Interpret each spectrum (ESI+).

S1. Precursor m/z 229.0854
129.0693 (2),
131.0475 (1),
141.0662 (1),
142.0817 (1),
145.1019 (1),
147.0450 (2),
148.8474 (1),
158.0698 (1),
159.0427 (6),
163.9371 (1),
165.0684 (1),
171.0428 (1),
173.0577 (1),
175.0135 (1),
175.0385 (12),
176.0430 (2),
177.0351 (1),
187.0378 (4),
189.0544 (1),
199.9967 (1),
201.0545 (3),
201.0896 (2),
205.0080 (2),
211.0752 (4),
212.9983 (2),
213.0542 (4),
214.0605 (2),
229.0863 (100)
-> The ion is C14H13O3+. Estimated probability 1.00. It comes off at 0.4 min.
Peaks: m/z 129.0693 C10H9+; m/z 145.1019 C11H13+ (C3O3 lost); m/z 147.0450 C9H7O2+ (C5H6O lost); m/z 159.0427 C10H7O2+ (C4H6O lost); m/z 165.0684 C13H9+ (CH2O2 + H2O lost); m/z 171.0428 C11H7O2+ (C3H6O lost); m/z 175.0385 C10H7O3+ (C4H6 lost); m/z 187.0378 C11H7O3+ (C3H6 lost); m/z 189.0544 C11H9O3+ (C3H4 lost); m/z 201.0545 C12H9O3+ (C2H4 lost); m/z 201.0896 C13H13O2+ (CO lost); m/z 211.0752 C14H11O2+ (H2O lost); m/z 213.0542 C13H9O3+ (CH4 lost); m/z 229.0863 precursor

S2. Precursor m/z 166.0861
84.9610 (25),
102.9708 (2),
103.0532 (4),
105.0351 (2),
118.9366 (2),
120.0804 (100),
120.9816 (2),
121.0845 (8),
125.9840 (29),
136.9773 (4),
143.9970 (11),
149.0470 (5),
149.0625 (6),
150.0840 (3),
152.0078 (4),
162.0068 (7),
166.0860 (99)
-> [M+H]+ of C9H11NO2: Phenylalanine, NC(Cc1ccccc1)C(=O)O. Likely class: Carboxylic acids and derivatives. Estimated probability 0.97. It comes off at 0.7 min.
Candidates for C9H11NO2 [M+H]+, with the chance of each: Phenylalanine, NC(Cc1ccccc1)C(=O)O: 97%; not listed: 3%
Peaks: m/z 120.0804 C8H10N+ phenylalanine immonium; m/z 166.0860 precursor

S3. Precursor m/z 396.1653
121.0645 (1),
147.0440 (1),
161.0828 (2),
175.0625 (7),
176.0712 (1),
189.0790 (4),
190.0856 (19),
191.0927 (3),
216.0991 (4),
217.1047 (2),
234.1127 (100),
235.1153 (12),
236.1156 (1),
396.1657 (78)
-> Ion C19H26NO8+, likely [M+H]+ of C19H25NO8; structure open. Estimated probability 0.90. It comes off at 1.3 min.
Candidates for C19H25NO8 [M+H]+, with the chance of each: CC(O)Cc1cc(=O)c2cc(OC3OC(CO)C(O)C(O)C3O)ccc2n1C (in silico): 12%; not listed: 88%
Peaks: m/z 190.0856 C11H12NO2+; m/z 234.1127 C13H16NO3+; m/z 396.1657 precursor

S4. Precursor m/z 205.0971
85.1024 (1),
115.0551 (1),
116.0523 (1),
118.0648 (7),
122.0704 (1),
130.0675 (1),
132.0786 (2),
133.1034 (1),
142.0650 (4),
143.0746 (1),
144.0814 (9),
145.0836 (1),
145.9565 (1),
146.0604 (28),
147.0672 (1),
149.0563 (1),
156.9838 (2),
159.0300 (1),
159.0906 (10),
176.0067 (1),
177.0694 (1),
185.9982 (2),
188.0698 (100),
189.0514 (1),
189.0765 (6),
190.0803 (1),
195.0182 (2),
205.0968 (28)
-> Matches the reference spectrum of Tryptophan. Formula C11H12N2O2, ion [M+H]+, structure NC(Cc1c[nH]c2ccccc12)C(=O)O. Ambiguous: O=C(O)CNCc1c[nH]c2ccccc12 fits too. Class: Organoheterocyclic compounds / Indoles and derivatives. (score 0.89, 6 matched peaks). It comes off at 1.4 min.
Peaks: m/z 118.0648 C8H8N+ (C3H5NO2 lost); m/z 144.0814 C10H10N+ (CH3NO2 lost); m/z 146.0604 C9H8NO+ (C2H5NO lost); m/z 159.0906 C10H11N2+ (CH2O2 lost); m/z 188.0698 C11H10NO2+ (NH3 lost); m/z 205.0968 precursor

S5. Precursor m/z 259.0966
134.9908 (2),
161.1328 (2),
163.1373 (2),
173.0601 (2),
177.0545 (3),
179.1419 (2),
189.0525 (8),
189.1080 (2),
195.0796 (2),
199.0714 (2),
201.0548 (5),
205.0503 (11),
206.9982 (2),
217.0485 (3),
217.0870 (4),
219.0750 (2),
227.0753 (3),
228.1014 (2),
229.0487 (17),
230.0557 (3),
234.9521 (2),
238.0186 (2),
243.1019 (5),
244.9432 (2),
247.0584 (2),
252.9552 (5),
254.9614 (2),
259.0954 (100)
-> The ion is C15H15O4+. Estimated probability 0.96. It comes off at 1.5 min.
Peaks: m/z 173.0601 C11H9O2+ (C4H6O2 lost); m/z 177.0545 C10H9O3+ (C5H6O lost); m/z 195.0796 C14H11O+ (CH2O2 + H2O lost); m/z 201.0548 C12H9O3+ (C3H6O lost); m/z 205.0503 C11H9O4+ (C4H6 lost); m/z 217.0485 C12H9O4+ (C3H6 lost); m/z 217.0870 C13H13O3+ (C2H2O lost); m/z 229.0487 C13H9O4+ (C2H6 lost); m/z 259.0954 precursor

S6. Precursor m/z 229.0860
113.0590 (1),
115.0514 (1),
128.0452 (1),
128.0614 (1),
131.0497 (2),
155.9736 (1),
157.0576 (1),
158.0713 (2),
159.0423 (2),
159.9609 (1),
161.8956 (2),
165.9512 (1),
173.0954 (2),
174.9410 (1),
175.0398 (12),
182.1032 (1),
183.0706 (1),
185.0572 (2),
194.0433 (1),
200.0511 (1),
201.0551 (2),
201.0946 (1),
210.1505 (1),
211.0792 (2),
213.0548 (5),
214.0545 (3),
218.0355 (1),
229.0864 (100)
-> The ion is C14H13O3+. Estimated probability 0.97. It comes off at 1.5 min.
Candidates, with the chance of each: Marmesin, CC(C)(O)C1Cc2cc3ccc(=O)oc3cc2O1 as [M+H-H2O]+: 25%; 2-prop-1-en-2-yl-2,3-dihydrofuro[2,3-g]chromen-6-one, C=C(C)C1Cc2cc3oc(=O)ccc3cc2O1 as [M+H]+: 5%; 2-but-2-enoxynaphthalene-1,4-dione, CC=CCOC1=CC(=O)c2ccccc2C1=O as [M+H]+: 4%; not listed: 66%
Peaks: m/z 113.0590 C6H9O2+; m/z 131.0497 C9H7O+ (C5H6O2 lost); m/z 173.0954 C12H13O+ (C2O2 lost); m/z 175.0398 C10H7O3+ (C4H6 lost); m/z 201.0551 C12H9O3+ (C2H4 lost); m/z 213.0548 C13H9O3+ (CH4 lost); m/z 229.0864 precursor

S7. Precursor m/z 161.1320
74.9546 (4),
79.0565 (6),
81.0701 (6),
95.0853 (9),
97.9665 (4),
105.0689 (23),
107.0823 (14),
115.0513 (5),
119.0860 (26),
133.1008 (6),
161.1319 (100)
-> The ion is C12H17+. Estimated probability 1.00. It comes off at 1.9 min.
Peaks: m/z 81.0701 C6H9+ (C6H8 lost); m/z 95.0853 C7H11+ (C5H6 lost); m/z 105.0689 C8H9+ (C4H8 lost); m/z 119.0860 C9H11+ (C3H6 lost); m/z 133.1008 C10H13+ (C2H4 lost); m/z 161.1319 precursor

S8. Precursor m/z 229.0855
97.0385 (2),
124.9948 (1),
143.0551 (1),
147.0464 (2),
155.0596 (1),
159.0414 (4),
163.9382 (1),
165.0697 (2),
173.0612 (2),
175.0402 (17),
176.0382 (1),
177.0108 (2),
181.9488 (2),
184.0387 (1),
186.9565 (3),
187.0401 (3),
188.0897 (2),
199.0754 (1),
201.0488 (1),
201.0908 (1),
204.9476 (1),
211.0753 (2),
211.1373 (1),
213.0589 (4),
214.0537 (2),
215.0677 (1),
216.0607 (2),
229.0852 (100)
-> The ion is C14H13O3+. Estimated probability 0.95. It comes off at 2.1 min.
Peaks: m/z 165.0697 C13H9+ (CH2O2 + H2O lost); m/z 175.0402 C10H7O3+ (C4H6 lost); m/z 187.0401 C11H7O3+ (C3H6 lost); m/z 199.0754 C13H11O2+ (CH2O lost); m/z 201.0908 C13H13O2+ (CO lost); m/z 211.0753 C14H11O2+ (H2O lost); m/z 229.0852 precursor

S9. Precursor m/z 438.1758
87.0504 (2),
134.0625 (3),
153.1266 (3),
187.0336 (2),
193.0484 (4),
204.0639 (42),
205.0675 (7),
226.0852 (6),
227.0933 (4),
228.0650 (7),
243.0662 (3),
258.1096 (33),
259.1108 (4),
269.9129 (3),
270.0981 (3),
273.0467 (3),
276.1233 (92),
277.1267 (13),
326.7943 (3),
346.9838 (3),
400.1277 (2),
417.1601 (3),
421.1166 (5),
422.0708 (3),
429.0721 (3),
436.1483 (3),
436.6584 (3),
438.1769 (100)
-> Ion C21H28NO9+, likely [M+H]+ of C21H27NO9; structure open. Likely class: Quinolines and derivatives. Estimated probability 0.93. It comes off at 2.1 min.
Peaks: m/z 193.0484 C10H9O4+; m/z 204.0639 C11H10NO3+; m/z 226.0852 C14H12NO2+; m/z 228.0650 C13H10NO3+; m/z 276.1233 C15H18NO4+; m/z 438.1769 precursor

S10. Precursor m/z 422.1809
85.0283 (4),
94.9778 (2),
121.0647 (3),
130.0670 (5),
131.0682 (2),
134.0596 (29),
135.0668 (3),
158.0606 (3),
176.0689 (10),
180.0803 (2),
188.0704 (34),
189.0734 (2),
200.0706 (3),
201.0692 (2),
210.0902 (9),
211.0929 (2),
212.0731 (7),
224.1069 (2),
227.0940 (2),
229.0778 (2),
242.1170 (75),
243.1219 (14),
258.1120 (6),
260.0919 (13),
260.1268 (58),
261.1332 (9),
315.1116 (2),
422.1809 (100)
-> Ion C21H28NO8+, likely [M+H]+ of C21H27NO8; structure open. Likely class: Quinolines and derivatives. Estimated probability 0.94. It comes off at 2.3 min.
Peaks: m/z 85.0283 C4H5O2+; m/z 134.0596 C8H8NO+; m/z 158.0606 C10H8NO+; m/z 176.0689 C10H10NO2+; m/z 188.0704 C11H10NO2+; m/z 200.0706 C12H10NO2+; m/z 210.0902 C14H12NO+; m/z 242.1170 C15H16NO2+; m/z 258.1120 C15H16NO3+; m/z 260.0919 C14H14NO4+; m/z 260.1268 C15H18NO3+; m/z 261.1332 C12H21O6+; m/z 422.1809 precursor

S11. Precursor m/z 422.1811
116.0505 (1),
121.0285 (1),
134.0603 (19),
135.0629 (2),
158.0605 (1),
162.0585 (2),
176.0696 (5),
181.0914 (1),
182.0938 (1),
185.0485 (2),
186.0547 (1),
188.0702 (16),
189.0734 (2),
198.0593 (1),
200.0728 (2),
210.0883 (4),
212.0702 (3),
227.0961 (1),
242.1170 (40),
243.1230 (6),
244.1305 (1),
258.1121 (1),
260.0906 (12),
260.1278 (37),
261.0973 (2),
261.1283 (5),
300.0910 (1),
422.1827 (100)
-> Ion C21H28NO8+, likely [M+H]+ of C21H27NO8; structure open. Likely class: Quinolines and derivatives. Estimated probability 0.94. It comes off at 2.3 min.
Peaks: m/z 134.0603 C8H8NO+; m/z 176.0696 C10H10NO2+; m/z 188.0702 C11H10NO2+; m/z 212.0702 C13H10NO2+; m/z 242.1170 C15H16NO2+; m/z 260.0906 C14H14NO4+; m/z 260.1278 C15H18NO3+; m/z 261.0973 C11H17O7+; m/z 422.1827 precursor

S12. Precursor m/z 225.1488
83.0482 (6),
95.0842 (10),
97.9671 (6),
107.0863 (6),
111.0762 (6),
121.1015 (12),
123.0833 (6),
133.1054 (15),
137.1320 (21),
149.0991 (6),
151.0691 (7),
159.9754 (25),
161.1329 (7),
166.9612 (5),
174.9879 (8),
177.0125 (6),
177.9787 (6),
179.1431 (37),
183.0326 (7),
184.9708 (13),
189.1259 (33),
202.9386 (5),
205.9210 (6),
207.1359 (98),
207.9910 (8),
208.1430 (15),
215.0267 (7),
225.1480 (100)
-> The ion is C13H21O3+. Estimated probability 0.98. It comes off at 2.3 min.
Peaks: m/z 83.0482 C5H7O+; m/z 95.0842 C7H11+; m/z 107.0863 C8H11+; m/z 121.1015 C9H13+; m/z 137.1320 C10H17+ (C3H4O3 lost); m/z 161.1329 C12H17+ (CH2O2 + H2O lost); m/z 179.1431 C12H19O+ (CH2O2 lost); m/z 189.1259 C13H17O+ (2 H2O lost); m/z 207.1359 C13H19O2+ (H2O lost); m/z 225.1480 precursor

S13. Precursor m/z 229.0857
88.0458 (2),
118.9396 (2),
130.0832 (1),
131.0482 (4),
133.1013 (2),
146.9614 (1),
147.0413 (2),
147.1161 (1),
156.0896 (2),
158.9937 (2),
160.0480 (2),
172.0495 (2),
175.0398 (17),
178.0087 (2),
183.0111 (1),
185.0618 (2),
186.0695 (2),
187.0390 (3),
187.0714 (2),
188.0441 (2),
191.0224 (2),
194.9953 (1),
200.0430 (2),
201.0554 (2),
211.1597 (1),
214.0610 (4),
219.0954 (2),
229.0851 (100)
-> The ion is C14H13O3+. Likely class: Coumarins and derivatives. Estimated probability 0.99. It comes off at 2.4 min.
Candidates, with the chance of each: Marmesin, CC(C)(O)C1Cc2cc3ccc(=O)oc3cc2O1 as [M+H-H2O]+: 30%; angenomalin, C=C(C)C1Cc2c(ccc3ccc(=O)oc23)O1 as [M+H]+: 23%; 2-prop-1-en-2-yl-2,3-dihydrofuro[2,3-g]chromen-6-one, C=C(C)C1Cc2cc3oc(=O)ccc3cc2O1 as [M+H]+: 8%; not listed: 39%
Peaks: m/z 131.0482 C9H7O+ (C5H6O2 lost); m/z 175.0398 C10H7O3+ (C4H6 lost); m/z 187.0390 C11H7O3+ (C3H6 lost); m/z 201.0554 C12H9O3+ (C2H4 lost); m/z 229.0851 precursor

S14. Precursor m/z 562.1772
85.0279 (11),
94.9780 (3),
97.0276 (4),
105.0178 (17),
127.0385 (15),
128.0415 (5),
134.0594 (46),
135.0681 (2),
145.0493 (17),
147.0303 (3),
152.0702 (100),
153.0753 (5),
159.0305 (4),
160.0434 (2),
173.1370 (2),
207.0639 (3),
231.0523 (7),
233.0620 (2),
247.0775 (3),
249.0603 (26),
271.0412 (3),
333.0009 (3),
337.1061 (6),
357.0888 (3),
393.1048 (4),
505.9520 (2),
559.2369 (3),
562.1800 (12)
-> Ion C23H32NO15+, likely [M+H]+ of C23H31NO15; structure open. Estimated probability 0.92. It comes off at 2.5 min.
Peaks: m/z 85.0279 C4H5O2+; m/z 105.0178 C3H5O4+; m/z 127.0385 C6H7O3+; m/z 134.0594 C8H8NO+; m/z 145.0493 C6H9O4+; m/z 152.0702 C8H10NO2+; m/z 249.0603 C9H13O8+; m/z 337.1061 C20H17O5+; m/z 562.1800 precursor

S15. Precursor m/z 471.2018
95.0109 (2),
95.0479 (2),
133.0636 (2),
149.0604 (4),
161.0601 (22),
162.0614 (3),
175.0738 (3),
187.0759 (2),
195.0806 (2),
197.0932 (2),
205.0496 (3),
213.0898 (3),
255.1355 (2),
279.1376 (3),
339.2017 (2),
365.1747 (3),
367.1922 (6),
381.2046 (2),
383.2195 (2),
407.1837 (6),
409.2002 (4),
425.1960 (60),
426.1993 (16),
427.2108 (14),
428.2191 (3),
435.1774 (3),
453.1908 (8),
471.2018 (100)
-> Level 3: C26H30O8 | [M+H]+ | Limonin or isomer | CC1(C)OC2CC(=O)OCC23C1CC(=O)C1(C)C3CCC2(C)C(c3ccoc3)OC(=O)C3OC321. Class: Prenol lipids. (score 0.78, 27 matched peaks). It comes off at 2.7 min.
Peaks: m/z 95.0479 C6H7O+; m/z 133.0636 C9H9O+; m/z 149.0604 C9H9O2+; m/z 161.0601 C10H9O2+; m/z 175.0738 C11H11O2+; m/z 187.0759 C12H11O2+; m/z 205.0496 C11H9O4+; m/z 213.0898 C14H13O2+; m/z 279.1376 C19H19O2+; m/z 365.1747 C23H25O4+; m/z 367.1922 C23H27O4+; m/z 381.2046 C24H29O4+ (C2H2O4 lost); m/z 383.2195 C24H31O4+ (C2O4 lost); m/z 407.1837 C25H27O5+ (CH2O2 + H2O lost); m/z 409.2002 C25H29O5+ (CH2O3 lost); m/z 425.1960 C25H29O6+ (CH2O2 lost); m/z 427.2108 C25H31O6+ (CO2 lost); m/z 435.1774 C26H27O6+ (2 H2O lost); m/z 453.1908 C26H29O7+ (H2O lost); m/z 471.2018 precursor

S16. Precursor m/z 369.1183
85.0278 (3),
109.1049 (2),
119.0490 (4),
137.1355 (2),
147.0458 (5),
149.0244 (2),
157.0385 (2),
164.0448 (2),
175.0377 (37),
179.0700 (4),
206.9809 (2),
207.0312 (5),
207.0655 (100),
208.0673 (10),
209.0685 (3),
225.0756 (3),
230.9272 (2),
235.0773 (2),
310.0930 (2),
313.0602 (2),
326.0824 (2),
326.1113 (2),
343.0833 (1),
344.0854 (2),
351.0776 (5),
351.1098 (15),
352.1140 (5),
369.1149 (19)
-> The ion is C17H21O9+. Likely class: Cinnamic acids and derivatives. Estimated probability 1.00. It comes off at 2.8 min.
Peaks: m/z 119.0490 C8H7O+; m/z 175.0377 C10H7O3+; m/z 207.0655 C11H11O4+; m/z 351.1098 C17H19O8+ (H2O lost); m/z 369.1149 precursor

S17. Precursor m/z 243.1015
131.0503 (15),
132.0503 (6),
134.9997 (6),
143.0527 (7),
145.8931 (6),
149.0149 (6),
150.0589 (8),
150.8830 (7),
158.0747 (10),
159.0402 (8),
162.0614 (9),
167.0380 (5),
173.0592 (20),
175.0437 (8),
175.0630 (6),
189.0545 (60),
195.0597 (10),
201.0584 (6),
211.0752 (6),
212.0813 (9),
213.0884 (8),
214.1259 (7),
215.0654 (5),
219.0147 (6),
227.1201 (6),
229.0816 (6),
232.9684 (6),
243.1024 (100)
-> The ion is C15H15O3+. Likely class: Coumarins and derivatives. Estimated probability 0.99. It comes off at 2.9 min.
Peaks: m/z 131.0503 C9H7O+; m/z 173.0592 C11H9O2+ (C4H6O lost); m/z 189.0545 C11H9O3+ (C4H6 lost); m/z 211.0752 C14H11O2+ (CH4O lost); m/z 243.1024 precursor

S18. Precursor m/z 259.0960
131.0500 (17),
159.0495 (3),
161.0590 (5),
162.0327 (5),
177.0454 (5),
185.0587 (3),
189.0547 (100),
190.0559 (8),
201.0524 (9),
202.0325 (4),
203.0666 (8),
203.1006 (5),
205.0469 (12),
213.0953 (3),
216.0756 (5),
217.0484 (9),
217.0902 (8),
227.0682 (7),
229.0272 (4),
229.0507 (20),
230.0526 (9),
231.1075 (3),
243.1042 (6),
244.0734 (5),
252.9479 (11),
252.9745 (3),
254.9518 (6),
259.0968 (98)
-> Ion C15H15O4+, likely [M+H]+ of C15H14O4; structure open. Likely class: Coumarins and derivatives. Estimated probability 0.91. It comes off at 2.9 min.
Peaks: m/z 131.0500 C9H7O+; m/z 161.0590 C10H9O2+ (C5H6O2 lost); m/z 189.0547 C11H9O3+ (C4H6O lost); m/z 217.0484 C12H9O4+ (C3H6 lost); m/z 227.0682 C14H11O3+ (CH4O lost); m/z 229.0507 C13H9O4+ (C2H6 lost); m/z 259.0968 precursor

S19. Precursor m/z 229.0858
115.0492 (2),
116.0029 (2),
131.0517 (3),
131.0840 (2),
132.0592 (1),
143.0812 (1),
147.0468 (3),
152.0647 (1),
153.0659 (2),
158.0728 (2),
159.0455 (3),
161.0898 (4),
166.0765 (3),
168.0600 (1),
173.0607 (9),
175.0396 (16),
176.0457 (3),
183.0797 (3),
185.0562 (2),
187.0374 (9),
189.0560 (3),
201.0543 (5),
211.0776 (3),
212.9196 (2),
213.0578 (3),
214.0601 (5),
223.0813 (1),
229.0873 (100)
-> The ion is C14H13O3+. Estimated probability 1.00. It comes off at 3.2 min.
Candidates for C14H12O3 [M+H]+, with the chance of each: angenomalin, C=C(C)C1Cc2c(ccc3ccc(=O)oc23)O1: 15%; 2-prop-1-en-2-yl-2,3-dihydrofuro[2,3-g]chromen-6-one, C=C(C)C1Cc2cc3oc(=O)ccc3cc2O1: 7%; not listed: 78%
Peaks: m/z 131.0840 C10H11+ (C4H2O3 lost); m/z 173.0607 C11H9O2+ (C3H4O lost); m/z 175.0396 C10H7O3+ (C4H6 lost); m/z 183.0797 C13H11O+ (CH2O2 lost); m/z 187.0374 C11H7O3+ (C3H6 lost); m/z 189.0560 C11H9O3+ (C3H4 lost); m/z 201.0543 C12H9O3+ (C2H4 lost); m/z 229.0873 precursor

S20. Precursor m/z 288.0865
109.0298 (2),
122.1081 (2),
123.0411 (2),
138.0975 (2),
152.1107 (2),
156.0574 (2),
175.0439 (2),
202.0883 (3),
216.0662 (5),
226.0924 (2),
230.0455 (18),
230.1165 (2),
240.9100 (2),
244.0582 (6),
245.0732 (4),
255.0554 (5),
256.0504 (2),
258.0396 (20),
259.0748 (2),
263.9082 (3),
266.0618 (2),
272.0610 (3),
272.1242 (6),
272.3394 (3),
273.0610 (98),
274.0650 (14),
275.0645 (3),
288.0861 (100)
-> Ion C15H14NO5+, likely [M+H]+ of C15H13NO5; structure open. Estimated probability 0.94. It comes off at 3.6 min.
Peaks: m/z 216.0662 C12H10NO3+ (C3H4O2 lost); m/z 230.0455 C12H8NO4+ (C3H6O lost); m/z 244.0582 C13H10NO4+ (C2H4O lost); m/z 258.0396 C13H8NO5+ (C2H6 lost); m/z 288.0861 precursor

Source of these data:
Organism or sample type: Citrus sinensis
MS platform: maXis 4G
Preparation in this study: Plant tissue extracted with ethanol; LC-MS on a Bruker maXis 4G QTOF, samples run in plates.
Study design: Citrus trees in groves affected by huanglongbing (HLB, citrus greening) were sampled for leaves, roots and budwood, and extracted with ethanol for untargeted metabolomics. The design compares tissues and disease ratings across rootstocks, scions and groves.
Run details: genotype: rootstock: Sour Orange; material: Roots; health: Sick; hlb disease rating: 3.5; strain: Parson Brown
Dataset: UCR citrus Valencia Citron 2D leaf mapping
